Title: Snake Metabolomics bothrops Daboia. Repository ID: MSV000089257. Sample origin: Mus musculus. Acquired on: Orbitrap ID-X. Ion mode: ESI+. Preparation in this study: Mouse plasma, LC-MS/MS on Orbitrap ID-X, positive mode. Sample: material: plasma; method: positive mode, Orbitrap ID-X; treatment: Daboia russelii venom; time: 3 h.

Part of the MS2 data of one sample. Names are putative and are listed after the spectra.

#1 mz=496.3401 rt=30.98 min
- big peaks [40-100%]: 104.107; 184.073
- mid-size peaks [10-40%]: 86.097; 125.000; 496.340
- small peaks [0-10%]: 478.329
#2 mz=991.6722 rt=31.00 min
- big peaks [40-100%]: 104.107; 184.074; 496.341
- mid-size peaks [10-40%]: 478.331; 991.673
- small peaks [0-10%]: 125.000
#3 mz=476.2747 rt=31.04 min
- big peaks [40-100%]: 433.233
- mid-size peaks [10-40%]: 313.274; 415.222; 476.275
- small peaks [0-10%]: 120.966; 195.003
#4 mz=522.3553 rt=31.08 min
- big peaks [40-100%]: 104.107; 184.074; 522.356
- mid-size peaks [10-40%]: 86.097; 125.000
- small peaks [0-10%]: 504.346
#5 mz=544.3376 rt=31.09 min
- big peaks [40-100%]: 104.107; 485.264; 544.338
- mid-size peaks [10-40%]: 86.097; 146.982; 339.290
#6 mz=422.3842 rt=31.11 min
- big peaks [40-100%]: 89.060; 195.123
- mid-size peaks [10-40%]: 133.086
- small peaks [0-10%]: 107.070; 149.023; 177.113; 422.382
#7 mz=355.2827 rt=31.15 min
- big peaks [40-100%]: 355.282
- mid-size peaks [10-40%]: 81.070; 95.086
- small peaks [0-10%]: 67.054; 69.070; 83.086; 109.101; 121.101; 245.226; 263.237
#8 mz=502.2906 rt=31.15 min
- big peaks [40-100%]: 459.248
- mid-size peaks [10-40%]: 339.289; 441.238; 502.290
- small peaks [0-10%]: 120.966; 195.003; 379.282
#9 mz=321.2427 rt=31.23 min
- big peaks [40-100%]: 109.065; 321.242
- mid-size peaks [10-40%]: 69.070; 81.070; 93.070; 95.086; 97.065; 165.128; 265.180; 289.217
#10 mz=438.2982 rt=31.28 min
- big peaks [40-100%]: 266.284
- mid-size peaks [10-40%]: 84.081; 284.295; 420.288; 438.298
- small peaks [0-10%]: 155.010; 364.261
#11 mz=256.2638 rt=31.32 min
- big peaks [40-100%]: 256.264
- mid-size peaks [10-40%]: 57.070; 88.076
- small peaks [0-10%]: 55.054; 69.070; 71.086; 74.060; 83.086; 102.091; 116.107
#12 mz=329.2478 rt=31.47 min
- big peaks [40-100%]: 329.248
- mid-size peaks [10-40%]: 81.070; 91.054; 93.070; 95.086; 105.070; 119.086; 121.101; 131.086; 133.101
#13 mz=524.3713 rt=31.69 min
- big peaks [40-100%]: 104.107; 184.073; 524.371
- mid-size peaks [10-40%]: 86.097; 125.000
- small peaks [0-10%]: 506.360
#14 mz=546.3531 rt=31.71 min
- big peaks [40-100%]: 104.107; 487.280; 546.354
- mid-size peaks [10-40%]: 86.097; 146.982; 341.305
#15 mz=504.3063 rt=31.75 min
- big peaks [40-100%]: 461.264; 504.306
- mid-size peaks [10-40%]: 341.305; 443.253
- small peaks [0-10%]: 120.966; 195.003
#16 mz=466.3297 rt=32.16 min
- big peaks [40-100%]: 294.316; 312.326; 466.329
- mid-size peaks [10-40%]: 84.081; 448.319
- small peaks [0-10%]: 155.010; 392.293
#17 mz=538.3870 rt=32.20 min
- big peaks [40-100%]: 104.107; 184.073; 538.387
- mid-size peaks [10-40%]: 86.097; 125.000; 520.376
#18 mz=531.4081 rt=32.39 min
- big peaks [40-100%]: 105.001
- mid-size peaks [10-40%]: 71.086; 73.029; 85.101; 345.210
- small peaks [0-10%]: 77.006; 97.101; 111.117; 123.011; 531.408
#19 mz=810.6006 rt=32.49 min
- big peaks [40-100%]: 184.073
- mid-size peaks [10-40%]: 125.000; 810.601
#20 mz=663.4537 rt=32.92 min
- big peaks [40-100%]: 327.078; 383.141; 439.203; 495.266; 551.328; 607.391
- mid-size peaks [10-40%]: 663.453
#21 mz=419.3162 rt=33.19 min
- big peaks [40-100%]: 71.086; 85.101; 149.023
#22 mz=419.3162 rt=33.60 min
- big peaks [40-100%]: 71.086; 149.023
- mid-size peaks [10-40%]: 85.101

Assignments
1 (496.3401): LPC 16:0, C24H50NO7P, [M+H]+; lysophosphatidylcholine by its class-specific fragments.
Peak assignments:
- m/z 86.097 C5H12N+
- m/z 104.107 C5H14NO+
- m/z 125.000 C2H6O4P+
- m/z 184.073 C5H15NO4P+
- m/z 478.329 C24H49NO6P+ (loss of H2O)
- m/z 496.340 C24H51NO7P+ (precursor)
2 (991.6722): Composition C48H101N2O14P2+; not identified further. Likely class: Glycerophospholipids.
Peak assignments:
- m/z 104.107 C5H14NO+
- m/z 125.000 C2H6O4P+
- m/z 184.074 C5H15NO4P+
- m/z 991.673 C48H101N2O14P2+ (precursor)
3 (476.2747): C21H44NO7P, seen as [M+Na]+: LPE 16:0.
Peak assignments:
- m/z 195.003 C3H9NaO6P+
- m/z 313.274 C19H37O3+
- m/z 415.222 C19H37NaO6P+ (loss of C2H7NO)
- m/z 433.233 C19H39NaO7P+ (loss of C2H5N)
- m/z 476.275 C21H44NNaO7P+ (precursor)
4 (522.3553): Level 3: LPC 18:1 | C26H52NO7P | [M+H]+.
Peak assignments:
- m/z 86.097 C5H12N+
- m/z 104.107 C5H14NO+
- m/z 125.000 C2H6O4P+
- m/z 184.074 C5H15NO4P+
- m/z 504.346 C26H51NO6P+ (loss of H2O)
- m/z 522.356 C26H53NO7P+ (precursor)
5 (544.3376): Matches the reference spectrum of LPC 18:1: C26H52NO7P, ion [M+Na]+.
Peak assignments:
- m/z 86.097 C5H12N+
- m/z 104.107 C5H14NO+
- m/z 146.982 C2H5NaO4P+
- m/z 339.290 C21H39O3+
- m/z 485.264 C23H43NaO7P+ (loss of C3H9N)
- m/z 544.338 C26H52NNaO7P+ (precursor)
6 (422.3842): Ion C23H52NO5+, likely [M+NH4]+ of C23H48O5; structure open.
Peak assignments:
- m/z 107.070 C4H11O3+
- m/z 195.123 C8H19O5+
- m/z 422.382 C23H52NO5+ (precursor)
Chance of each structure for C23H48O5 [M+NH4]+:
- 2-[2-[2-(2-pentadecoxyethoxy)ethoxy]ethoxy]ethanol, CCCCCCCCCCCCCCCOCCOCCOCCOCCO, p=0.48
- none of these, p=0.52
7 (355.2827): Level 4: C19H40O4 | [M+Na]+.
Peak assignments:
- m/z 67.054 C5H7+
- m/z 69.070 C5H9+
- m/z 81.070 C6H9+
- m/z 83.086 C6H11+
- m/z 95.086 C7H11+
- m/z 109.101 C8H13+
- m/z 121.101 C9H13+
- m/z 245.226 C18H29+
- m/z 263.237 C18H31O+ (loss of CH9NaO3)
- m/z 355.282 C19H40NaO4+ (precursor)
8 (502.2906): [M+Na]+ of LPE 18:1, C23H46NO7P; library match, given at the level the spectrum supports.
Peak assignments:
- m/z 195.003 C3H9NaO6P+
- m/z 379.282 C21H40NaO4+
- m/z 441.238 C21H39NaO6P+ (loss of C2H7NO)
- m/z 459.248 C21H41NaO7P+ (loss of C2H5N)
- m/z 502.290 C23H46NNaO7P+ (precursor)
9 (321.2427): Ion C20H33O3+, likely [M+H]+ of C20H32O3; structure open. Confidence 0.84.
Peak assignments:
- m/z 69.070 C5H9+
- m/z 81.070 C6H9+
- m/z 93.070 C7H9+
- m/z 95.086 C7H11+
- m/z 97.065 C6H9O+
- m/z 109.065 C7H9O+
- m/z 165.128 C11H17O+
- m/z 265.180 C16H25O3+ (loss of C4H8)
- m/z 289.217 C19H29O2+ (loss of CH4O)
- m/z 321.242 C20H33O3+ (precursor)
10 (438.2982): Lipid LPE O-16:1 (C21H44NO6P, [M+H]+), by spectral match.
Peak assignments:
- m/z 84.081 C5H10N+
- m/z 155.010 C3H8O5P+
- m/z 266.284 C18H36N+
- m/z 284.295 C18H38NO+
- m/z 364.261 C18H39NO4P+ (loss of C3H6O2)
- m/z 420.288 C21H43NO5P+ (loss of H2O)
- m/z 438.298 C21H45NO6P+ (precursor)
11 (256.2638): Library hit: Palmitamide; C16H33NO; [M+H]+; CCCCCCCCCCCCCCCC(N)=O. Lipid shorthand: FA 16:0 amide. The spectrum does not place double bonds or branches.
Peak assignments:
- m/z 55.054 C4H7+
- m/z 57.070 C4H9+
- m/z 69.070 C5H9+
- m/z 71.086 C5H11+
- m/z 74.060 C3H8NO+
- m/z 83.086 C6H11+
- m/z 88.076 C4H10NO+
- m/z 102.091 C5H12NO+
- m/z 116.107 C6H14NO+
- m/z 256.264 C16H34NO+ (precursor)
12 (329.2478): Composition C22H33O2+; not identified further.
Peak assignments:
- m/z 81.070 C6H9+
- m/z 91.054 C7H7+
- m/z 93.070 C7H9+
- m/z 95.086 C7H11+
- m/z 105.070 C8H9+
- m/z 119.086 C9H11+
- m/z 121.101 C9H13+
- m/z 131.086 C10H11+
- m/z 133.101 C10H13+
- m/z 329.248 C22H33O2+ (precursor)
13 (524.3713): Level 3: LPC 18:0 | C26H54NO7P | [M+H]+.
Peak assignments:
- m/z 86.097 C5H12N+
- m/z 104.107 C5H14NO+
- m/z 125.000 C2H6O4P+
- m/z 184.073 C5H15NO4P+
- m/z 506.360 C26H53NO6P+ (loss of H2O)
- m/z 524.371 C26H55NO7P+ (precursor)
14 (546.3531): Lipid LPC 18:0 (C26H54NO7P, [M+Na]+), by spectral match.
Peak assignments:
- m/z 86.097 C5H12N+
- m/z 104.107 C5H14NO+
- m/z 146.982 C2H5NaO4P+
- m/z 341.305 C21H41O3+
- m/z 487.280 C23H45NaO7P+ (loss of C3H9N)
- m/z 546.354 C26H54NNaO7P+ (precursor)
15 (504.3063): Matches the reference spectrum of LPE 18:0: C23H48NO7P, ion [M+Na]+.
Peak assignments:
- m/z 195.003 C3H9NaO6P+
- m/z 341.305 C21H41O3+
- m/z 443.253 C21H41NaO6P+ (loss of C2H7NO)
- m/z 461.264 C21H43NaO7P+ (loss of C2H5N)
- m/z 504.306 C23H48NNaO7P+ (precursor)
16 (466.3297): Ion C23H49NO6P+, likely [M+H]+ of C23H48NO6P; structure open. Confidence 0.96.
Peak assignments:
- m/z 84.081 C5H10N+
- m/z 155.010 C3H8O5P+
- m/z 294.316 C20H40N+
- m/z 312.326 C20H42NO+
- m/z 392.293 C20H43NO4P+ (loss of C3H6O2)
- m/z 448.319 C23H47NO5P+ (loss of H2O)
- m/z 466.329 C23H49NO6P+ (precursor)
17 (538.3870): Fragments are those of a lysophosphatidylcholine. Mass fits LPC 19:0, C27H56NO7P, as [M+H]+.
Peak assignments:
- m/z 86.097 C5H12N+
- m/z 104.107 C5H14NO+
- m/z 125.000 C2H6O4P+
- m/z 184.073 C5H15NO4P+
- m/z 520.376 C27H55NO6P+ (loss of H2O)
- m/z 538.387 C27H57NO7P+ (precursor)
18 (531.4081): Ion C30H59O5S+, likely [M+H]+ of C30H58O5S; structure open.
Peak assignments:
- m/z 71.086 C5H11+
- m/z 73.029 C3H5O2+
- m/z 77.006 C2H5OS+
- m/z 85.101 C6H13+
- m/z 97.101 C7H13+
- m/z 105.001 C3H5O2S+
- m/z 111.117 C8H15+
- m/z 123.011 C3H7O3S+
- m/z 345.210 C18H33O4S+
- m/z 531.408 C30H59O5S+ (precursor)
Chance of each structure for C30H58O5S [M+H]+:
- Didodecyl 3,3'-sulphinylbispropionate, CCCCCCCCCCCCOC(=O)CC[S+]([O-])CCC(=O)OCCCCCCCCCCCC, p=0.44
- CCCCCCCCCCCCOC(=O)CCSCCC(=O)OCCCCCCC(O)CCCCC, p=0.04
- CCCCCCCCCCCCOC(=O)CCSCC(O)C(=O)OCCCCCCCCCCCC, p=0.03
- CCCCCCCCCCCCOC(=O)CCSCCC(=O)OCCCCCCCCCCCCO (in silico), p=0.03
- none of these, p=0.46
19 (810.6006): Ion C46H85NO8P+, likely [M+H]+ of C46H84NO8P; structure open. Confidence 0.96.
Peak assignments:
- m/z 125.000 C2H6O4P+
- m/z 184.073 C5H15NO4P+
- m/z 810.601 C46H85NO8P+ (precursor)
20 (663.4537): Putatively Tris(2,4-di-tert-butylphenyl)phosphate (C42H63O4P, [M+H]+): CC(C)(C)c1ccc(OP(=O)(Oc2ccc(C(C)(C)C)cc2C(C)(C)C)Oc2ccc(C(C)(C)C)cc2C(C)(C)C)c(C(C)(C)C)c1.
Peak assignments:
- m/z 327.078 C18H16O4P+
- m/z 383.141 C22H24O4P+
- m/z 439.203 C26H32O4P+
- m/z 495.266 C30H40O4P+
- m/z 551.328 C34H48O4P+
- m/z 607.391 C38H56O4P+ (loss of C4H8)
- m/z 663.453 C42H64O4P+ (precursor)
21 (419.3162): Level 4: C26H43O4+.
Peak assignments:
- m/z 71.086 C5H11+
- m/z 85.101 C6H13+
- m/z 149.023 C8H5O3+
22 (419.3162): Level 4: C26H43O4+.
Peak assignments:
- m/z 71.086 C5H11+
- m/z 85.101 C6H13+
- m/z 149.023 C8H5O3+
